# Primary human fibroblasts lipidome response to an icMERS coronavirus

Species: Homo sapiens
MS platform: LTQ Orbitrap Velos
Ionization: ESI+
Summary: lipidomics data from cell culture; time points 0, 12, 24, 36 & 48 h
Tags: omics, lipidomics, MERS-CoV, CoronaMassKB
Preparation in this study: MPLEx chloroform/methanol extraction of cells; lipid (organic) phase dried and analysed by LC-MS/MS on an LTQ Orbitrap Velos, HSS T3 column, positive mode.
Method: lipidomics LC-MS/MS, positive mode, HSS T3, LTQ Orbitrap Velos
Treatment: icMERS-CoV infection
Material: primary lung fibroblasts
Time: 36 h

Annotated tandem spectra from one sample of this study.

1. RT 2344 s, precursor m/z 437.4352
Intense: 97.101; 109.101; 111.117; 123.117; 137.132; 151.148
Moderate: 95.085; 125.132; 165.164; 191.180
The ion is C29H57O2+. Confidence 0.96.
Peaks: 95.085: C7H11+; 97.101: C7H13+; 109.101: C8H13+; 111.117: C8H15+; 123.117: C9H15+; 125.132: C9H17+; 137.132: C10H17+; 151.148: C11H19+; 165.164: C12H21+; 191.180: C14H23+

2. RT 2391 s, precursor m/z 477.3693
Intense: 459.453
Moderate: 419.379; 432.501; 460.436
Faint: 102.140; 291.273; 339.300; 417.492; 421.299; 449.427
No annotation.

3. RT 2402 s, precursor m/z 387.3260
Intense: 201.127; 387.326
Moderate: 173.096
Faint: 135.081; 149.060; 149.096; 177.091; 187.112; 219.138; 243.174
Tentative composition C26H43O2+. Confidence 0.64.
Peaks: 173.096: C12H13O+; 201.127: C14H17O+ loss of C12H26O; 219.138: C14H19O2+ loss of C12H24; 243.174: C17H23O+ loss of C9H20O; 387.326: precursor

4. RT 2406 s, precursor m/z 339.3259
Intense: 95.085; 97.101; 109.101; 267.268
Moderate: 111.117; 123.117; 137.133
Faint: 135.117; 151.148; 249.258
C22H43O2+; most likely C22H42O2 as [M+H]+. No structure assigned. Confidence 0.70.
Peaks: 95.085: C7H11+; 97.101: C7H13+; 109.101: C8H13+; 111.117: C8H15+; 123.117: C9H15+; 135.117: C10H15+; 137.133: C10H17+; 151.148: C11H19+ loss of C11H24O2; 249.258: C18H33+ loss of C4H10O2; 267.268: C18H35O+ loss of C4H8O

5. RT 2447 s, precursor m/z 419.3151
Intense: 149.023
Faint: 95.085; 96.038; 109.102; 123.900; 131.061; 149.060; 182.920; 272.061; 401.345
C26H43O4+; most likely C26H42O4 as [M+H]+. No structure assigned. Confidence 0.94.
Structure candidates for C26H42O4 [M+H]+, most likely first: Diisononyl phthalate, CC(C)CCCCCCOC(=O)c1ccccc1C(=O)OCCCCCCC(C)C 30%; Octyl decyl phthalate, CCCCCCCCCCOC(=O)c1ccccc1C(=O)OCCCCCCCC 3%; Dinonyl phthalate, CCCCCCCCCOC(=O)c1ccccc1C(=O)OCCCCCCCCC 3%; not listed 64%
Peaks: 95.085: C7H11+; 109.102: C8H13+; 149.023: C8H5O3+; 149.060: C9H9O2+

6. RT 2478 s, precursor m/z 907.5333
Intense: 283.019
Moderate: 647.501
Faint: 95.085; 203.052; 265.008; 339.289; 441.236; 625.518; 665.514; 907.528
C47H81NaO13P+; most likely C47H81O13P as [M+Na]+. No structure assigned. Confidence 0.98.
Peaks: 265.008: C6H11NaO8P+; 283.019: C6H13NaO9P+; 339.289: C21H39O3+; 907.528: precursor

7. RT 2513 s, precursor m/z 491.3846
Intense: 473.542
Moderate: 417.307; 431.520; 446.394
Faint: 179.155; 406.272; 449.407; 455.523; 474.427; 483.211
Unknown.

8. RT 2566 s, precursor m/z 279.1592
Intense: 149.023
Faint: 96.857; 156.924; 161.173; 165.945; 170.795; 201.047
C16H23O4+; most likely C16H22O4 as [M+H]+. No structure assigned. Class: Benzene and substituted derivatives. Confidence 0.93.
Structure candidates for C16H22O4 [M+H]+, most likely first: Diisobutyl phthalate, CC(C)COC(=O)c1ccccc1C(=O)OCC(C)C 30%; Octyl hydrogen phthalate, CCCCCCCCOC(=O)c1ccccc1C(=O)O 6%; Dibutyl phthalate, CCCCOC(=O)c1ccccc1C(=O)OCCCC 6%; 2-Methyl butyl propyl phthalate, CCCOC(=O)c1ccccc1C(=O)OCC(C)CC 3%; not listed 55%
Peaks: 149.023: C8H5O3+ loss of C8H18O

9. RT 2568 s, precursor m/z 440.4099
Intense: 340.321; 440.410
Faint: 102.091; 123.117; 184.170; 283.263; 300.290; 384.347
C27H54NO3+; most likely C27H53NO3 as [M+H]+. No structure assigned. Confidence 0.94.
Structure candidates for C27H53NO3 [M+H]+, most likely first: CCCCCCCCCCCCCCCC(=O)OCCN1C(C)(C)CC(O)CC1(C)C (in silico) 20%; not listed 80%
Peaks: 283.263: C18H35O2+ loss of C9H19NO; 300.290: C18H38NO2+ loss of C9H16O; 340.321: C21H42NO2+ loss of C6H12O; 384.347: C23H46NO3+ loss of C4H8; 440.410: precursor

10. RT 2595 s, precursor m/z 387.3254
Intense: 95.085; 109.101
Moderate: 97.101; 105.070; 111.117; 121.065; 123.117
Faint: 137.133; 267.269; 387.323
The ion is C26H43O2+. Confidence 0.99.
Peaks: 95.085: C7H11+; 97.101: C7H13+; 105.070: C8H9+; 109.101: C8H13+; 111.117: C8H15+; 121.065: C8H9O+; 123.117: C9H15+; 137.133: C10H17+; 267.269: C18H35O+ loss of C8H8O; 387.323: precursor

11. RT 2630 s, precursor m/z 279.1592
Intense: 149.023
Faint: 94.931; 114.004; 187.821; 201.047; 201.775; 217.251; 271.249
C16H23O4+; most likely C16H22O4 as [M+H]+. No structure assigned. Confidence 0.92.
Structure candidates for C16H22O4 [M+H]+, most likely first: Diisobutyl phthalate, CC(C)COC(=O)c1ccccc1C(=O)OCC(C)C 30%; Octyl hydrogen phthalate, CCCCCCCCOC(=O)c1ccccc1C(=O)O 6%; Dibutyl phthalate, CCCCOC(=O)c1ccccc1C(=O)OCCCC 5%; 2-Methyl butyl propyl phthalate, CCCOC(=O)c1ccccc1C(=O)OCC(C)CC 3%; not listed 56%
Peaks: 149.023: C8H5O3+ loss of C8H18O

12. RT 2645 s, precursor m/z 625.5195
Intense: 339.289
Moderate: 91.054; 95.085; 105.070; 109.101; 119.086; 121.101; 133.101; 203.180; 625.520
C41H69O4+; most likely C41H70O5 as [M+H-H2O]+. No structure assigned. Class: Glycerolipids. Confidence 0.98.
Peaks: 91.054: C7H7+; 95.085: C7H11+; 105.070: C8H9+; 109.101: C8H13+; 119.086: C9H11+; 121.101: C9H13+; 133.101: C10H13+; 203.180: C15H23+; 339.289: C21H39O3+; 625.520: precursor

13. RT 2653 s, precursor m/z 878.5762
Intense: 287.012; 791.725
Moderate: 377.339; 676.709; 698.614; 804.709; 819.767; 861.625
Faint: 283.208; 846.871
Unknown.

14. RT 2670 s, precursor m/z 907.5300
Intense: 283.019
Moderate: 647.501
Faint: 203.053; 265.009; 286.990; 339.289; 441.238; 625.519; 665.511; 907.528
C47H81NaO13P+; most likely C47H81O13P as [M+Na]+. No structure assigned. Confidence 0.98.
Peaks: 265.009: C6H11NaO8P+; 283.019: C6H13NaO9P+; 339.289: C21H39O3+; 907.528: precursor

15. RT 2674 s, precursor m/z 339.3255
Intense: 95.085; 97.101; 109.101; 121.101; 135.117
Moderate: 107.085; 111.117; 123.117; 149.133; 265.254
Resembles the [M+H]+ spectrum of FA 18:1 ethyl ester (m/z 311.2945); the precursor differs by +C2H4. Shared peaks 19, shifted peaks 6. So [M+H]+ of C22H42O2. Probably C2H4 more (chain two carbons longer, or two methyls); the site is not known. The link is tentative.
Peaks: 95.085: C7H11+; 97.101: C7H13+; 107.085: C8H11+; 109.101: C8H13+; 111.117: C8H15+; 121.101: C9H13+; 123.117: C9H15+; 135.117: C10H15+; 149.133: C11H17+ loss of C11H26O2

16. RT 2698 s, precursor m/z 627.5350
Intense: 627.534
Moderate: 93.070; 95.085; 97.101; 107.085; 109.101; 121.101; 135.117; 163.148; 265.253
C41H71O4+; most likely C41H72O5 as [M+H-H2O]+. No structure assigned. Confidence 0.97.
Peaks: 93.070: C7H9+; 95.085: C7H11+; 97.101: C7H13+; 107.085: C8H11+; 109.101: C8H13+; 121.101: C9H13+; 135.117: C10H15+; 163.148: C12H19+; 265.253: C18H33O+; 627.534: precursor

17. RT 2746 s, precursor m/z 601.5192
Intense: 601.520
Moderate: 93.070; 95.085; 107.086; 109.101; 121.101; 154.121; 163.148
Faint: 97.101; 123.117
C39H69O4+; most likely C39H70O5 as [M+H-H2O]+. No structure assigned. Confidence 0.96.
Peaks: 93.070: C7H9+; 95.085: C7H11+; 97.101: C7H13+; 107.086: C8H11+; 109.101: C8H13+; 121.101: C9H13+; 123.117: C9H15+; 163.148: C12H19+; 601.520: precursor

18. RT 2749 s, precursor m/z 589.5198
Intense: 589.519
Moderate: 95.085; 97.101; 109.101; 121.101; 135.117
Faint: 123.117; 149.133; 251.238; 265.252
C38H69O4+; most likely C38H70O5 as [M+H-H2O]+. No structure assigned. Confidence 0.93.
Peaks: 95.085: C7H11+; 97.101: C7H13+; 109.101: C8H13+; 121.101: C9H13+; 123.117: C9H15+; 135.117: C10H15+; 149.133: C11H17+; 251.238: C17H31O+; 265.252: C18H33O+; 589.519: precursor

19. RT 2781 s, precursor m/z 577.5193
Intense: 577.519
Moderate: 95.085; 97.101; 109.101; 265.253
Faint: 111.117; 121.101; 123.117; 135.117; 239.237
The ion is C37H69O4+. Confidence 1.00.
Peaks: 95.085: C7H11+; 97.101: C7H13+; 109.101: C8H13+; 111.117: C8H15+; 121.101: C9H13+; 123.117: C9H15+; 135.117: C10H15+; 239.237: C16H31O+; 265.253: C18H33O+; 577.519: precursor

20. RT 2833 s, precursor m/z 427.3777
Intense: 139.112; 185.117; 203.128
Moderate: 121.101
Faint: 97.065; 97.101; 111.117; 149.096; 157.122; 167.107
C26H51O4+; most likely C26H50O4 as [M+H]+. No structure assigned. Class: Fatty Acyls. Confidence 0.98.
Structure candidates for C26H50O4 [M+H]+, most likely first: bis (2ethylhexyl) sebacate, CCCCC(CC)COC(=O)CCCCCCCCC(=O)OCC(CC)CCCC 23%; Dioctyl sebacate, CCCCCCCCOC(=O)CCCCCCCCC(=O)OCCCCCCCC 9%; 10-O-(2-ethylhexyl) 1-O-octyl decanedioate, CCCCCCCCOC(=O)CCCCCCCCC(=O)OCC(CC)CCCC 5%; bis(6-methylheptyl) decanedioate, CC(C)CCCCCOC(=O)CCCCCCCCC(=O)OCCCCCC(C)C 4%; not listed 59%
Peaks: 97.065: C6H9O+; 97.101: C7H13+; 111.117: C8H15+; 121.101: C9H13+; 139.112: C9H15O+; 149.096: C10H13O+; 157.122: C9H17O2+; 167.107: C10H15O2+; 185.117: C10H17O3+; 203.128: C10H19O4+

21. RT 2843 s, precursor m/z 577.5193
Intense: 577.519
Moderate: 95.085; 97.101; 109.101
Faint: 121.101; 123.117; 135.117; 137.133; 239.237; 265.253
The ion is C37H69O4+. Confidence 1.00.
Peaks: 95.085: C7H11+; 97.101: C7H13+; 109.101: C8H13+; 121.101: C9H13+; 123.117: C9H15+; 135.117: C10H15+; 137.133: C10H17+; 239.237: C16H31O+; 265.253: C18H33O+; 577.519: precursor

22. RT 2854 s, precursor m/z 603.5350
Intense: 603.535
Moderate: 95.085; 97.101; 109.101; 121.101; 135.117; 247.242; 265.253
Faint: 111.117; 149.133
C39H71O4+; most likely C39H72O5 as [M+H-H2O]+. No structure assigned. Confidence 0.96.
Peaks: 95.085: C7H11+; 97.101: C7H13+; 109.101: C8H13+; 111.117: C8H15+; 121.101: C9H13+; 135.117: C10H15+; 149.133: C11H17+; 247.242: C18H31+; 265.253: C18H33O+; 603.535: precursor

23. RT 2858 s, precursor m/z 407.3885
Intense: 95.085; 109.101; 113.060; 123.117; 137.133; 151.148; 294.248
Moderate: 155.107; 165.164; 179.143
The ion is C27H51O2+. Confidence 0.94.
Peaks: 95.085: C7H11+; 109.101: C8H13+; 113.060: C6H9O2+; 123.117: C9H15+; 137.133: C10H17+; 151.148: C11H19+; 155.107: C9H15O2+; 165.164: C12H21+; 179.143: C12H19O+

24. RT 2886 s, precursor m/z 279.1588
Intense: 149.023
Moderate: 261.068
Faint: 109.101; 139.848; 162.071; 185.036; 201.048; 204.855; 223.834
C16H23O4+; most likely C16H22O4 as [M+H]+. No structure assigned. Class: Benzene and substituted derivatives. Confidence 0.96.
Structure candidates for C16H22O4 [M+H]+, most likely first: Dibutyl phthalate, CCCCOC(=O)c1ccccc1C(=O)OCCCC 30%; Diisobutyl phthalate, CC(C)COC(=O)c1ccccc1C(=O)OCC(C)C 4%; Octyl hydrogen phthalate, CCCCCCCCOC(=O)c1ccccc1C(=O)O 4%; not listed 62%
Peaks: 109.101: C8H13+ loss of C8H10O4; 149.023: C8H5O3+ loss of C8H18O

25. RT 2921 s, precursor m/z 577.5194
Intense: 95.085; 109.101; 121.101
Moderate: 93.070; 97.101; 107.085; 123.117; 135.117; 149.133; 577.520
The ion is C37H69O4+. Class: Glycerolipids. Confidence 1.00.
Peaks: 93.070: C7H9+; 95.085: C7H11+; 97.101: C7H13+; 107.085: C8H11+; 109.101: C8H13+; 121.101: C9H13+; 123.117: C9H15+; 135.117: C10H15+; 149.133: C11H17+; 577.520: precursor

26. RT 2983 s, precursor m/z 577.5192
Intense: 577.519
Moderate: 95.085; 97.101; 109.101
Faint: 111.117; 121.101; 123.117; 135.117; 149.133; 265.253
The ion is C37H69O4+. Class: Glycerolipids. Confidence 1.00.
Peaks: 95.085: C7H11+; 97.101: C7H13+; 109.101: C8H13+; 111.117: C8H15+; 121.101: C9H13+; 123.117: C9H15+; 135.117: C10H15+; 149.133: C11H17+; 265.253: C18H33O+; 577.519: precursor

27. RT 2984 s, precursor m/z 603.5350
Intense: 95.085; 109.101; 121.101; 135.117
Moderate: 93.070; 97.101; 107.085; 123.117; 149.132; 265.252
C39H71O4+; most likely C39H72O5 as [M+H-H2O]+. No structure assigned. Confidence 0.96.
Peaks: 93.070: C7H9+; 95.085: C7H11+; 97.101: C7H13+; 107.085: C8H11+; 109.101: C8H13+; 121.101: C9H13+; 123.117: C9H15+; 135.117: C10H15+; 149.132: C11H17+; 265.252: C18H33O+

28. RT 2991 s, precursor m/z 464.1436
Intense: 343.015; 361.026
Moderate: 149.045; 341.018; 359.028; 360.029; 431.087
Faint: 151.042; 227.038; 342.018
Unassigned.

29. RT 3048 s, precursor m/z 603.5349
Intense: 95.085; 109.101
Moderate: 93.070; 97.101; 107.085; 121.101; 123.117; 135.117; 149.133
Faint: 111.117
C39H71O4+; most likely C39H72O5 as [M+H-H2O]+. No structure assigned. Confidence 0.94.
Peaks: 93.070: C7H9+; 95.085: C7H11+; 97.101: C7H13+; 107.085: C8H11+; 109.101: C8H13+; 111.117: C8H15+; 121.101: C9H13+; 123.117: C9H15+; 135.117: C10H15+; 149.133: C11H17+

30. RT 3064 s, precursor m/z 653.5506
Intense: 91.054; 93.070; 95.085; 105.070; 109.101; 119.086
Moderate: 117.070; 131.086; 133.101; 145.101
The ion is C43H73O4+. Confidence 0.98.
Peaks: 91.054: C7H7+; 93.070: C7H9+; 95.085: C7H11+; 105.070: C8H9+; 109.101: C8H13+; 117.070: C9H9+; 119.086: C9H11+; 131.086: C10H11+; 133.101: C10H13+; 145.101: C11H13+

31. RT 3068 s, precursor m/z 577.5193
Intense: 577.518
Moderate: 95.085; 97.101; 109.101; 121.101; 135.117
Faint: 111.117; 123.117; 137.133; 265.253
The ion is C37H69O4+. Confidence 1.00.
Peaks: 95.085: C7H11+; 97.101: C7H13+; 109.101: C8H13+; 111.117: C8H15+; 121.101: C9H13+; 123.117: C9H15+; 135.117: C10H15+; 137.133: C10H17+; 265.253: C18H33O+; 577.518: precursor

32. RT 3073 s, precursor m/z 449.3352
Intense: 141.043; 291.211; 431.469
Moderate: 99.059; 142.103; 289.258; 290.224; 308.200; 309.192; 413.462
No annotation.

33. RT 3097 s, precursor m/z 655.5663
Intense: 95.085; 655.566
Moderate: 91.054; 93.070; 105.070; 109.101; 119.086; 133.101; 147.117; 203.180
C43H75O4+; most likely C43H76O5 as [M+H-H2O]+. No structure assigned. Class: Glycerolipids. Confidence 0.97.
Peaks: 91.054: C7H7+; 93.070: C7H9+; 95.085: C7H11+; 105.070: C8H9+; 109.101: C8H13+; 119.086: C9H11+; 133.101: C10H13+; 147.117: C11H15+; 203.180: C15H23+; 655.566: precursor

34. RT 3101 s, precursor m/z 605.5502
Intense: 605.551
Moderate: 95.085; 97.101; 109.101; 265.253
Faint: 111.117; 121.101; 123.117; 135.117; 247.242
C39H73O4+; most likely C39H74O5 as [M+H-H2O]+. No structure assigned. Confidence 0.95.
Peaks: 95.085: C7H11+; 97.101: C7H13+; 109.101: C8H13+; 111.117: C8H15+; 121.101: C9H13+; 123.117: C9H15+; 135.117: C10H15+; 247.242: C18H31+; 265.253: C18H33O+; 605.551: precursor

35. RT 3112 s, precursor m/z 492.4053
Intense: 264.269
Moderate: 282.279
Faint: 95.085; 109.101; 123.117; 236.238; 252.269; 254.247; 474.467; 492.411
Tentative composition C30H54NO4+. Confidence 0.57.
Peaks: 236.238: C16H30N+; 252.269: C17H34N+; 264.269: C18H34N+; 282.279: C18H36NO+

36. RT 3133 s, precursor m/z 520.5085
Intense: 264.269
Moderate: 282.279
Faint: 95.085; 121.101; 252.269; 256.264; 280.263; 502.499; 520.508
Head-group and chain ions give ceramide: Cer 18:1;O2/16:0, C34H67NO3, [M+H-H2O]+.
Peaks: 252.269: C17H34N+; 264.269: C18H34N+; 280.263: C18H34NO+; 282.279: C18H36NO+; 502.499: C34H64NO+ loss of H2O; 520.508: precursor

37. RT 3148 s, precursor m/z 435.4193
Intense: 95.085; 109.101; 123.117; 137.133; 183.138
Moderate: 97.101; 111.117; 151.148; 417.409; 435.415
The ion is C29H55O2+. Confidence 0.93.
Peaks: 95.085: C7H11+; 97.101: C7H13+; 109.101: C8H13+; 111.117: C8H15+; 123.117: C9H15+; 137.133: C10H17+; 151.148: C11H19+; 183.138: C11H19O2+; 417.409: C29H53O+ loss of H2O; 435.415: precursor

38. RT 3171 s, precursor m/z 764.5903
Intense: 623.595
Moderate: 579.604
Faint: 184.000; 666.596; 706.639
No annotation.
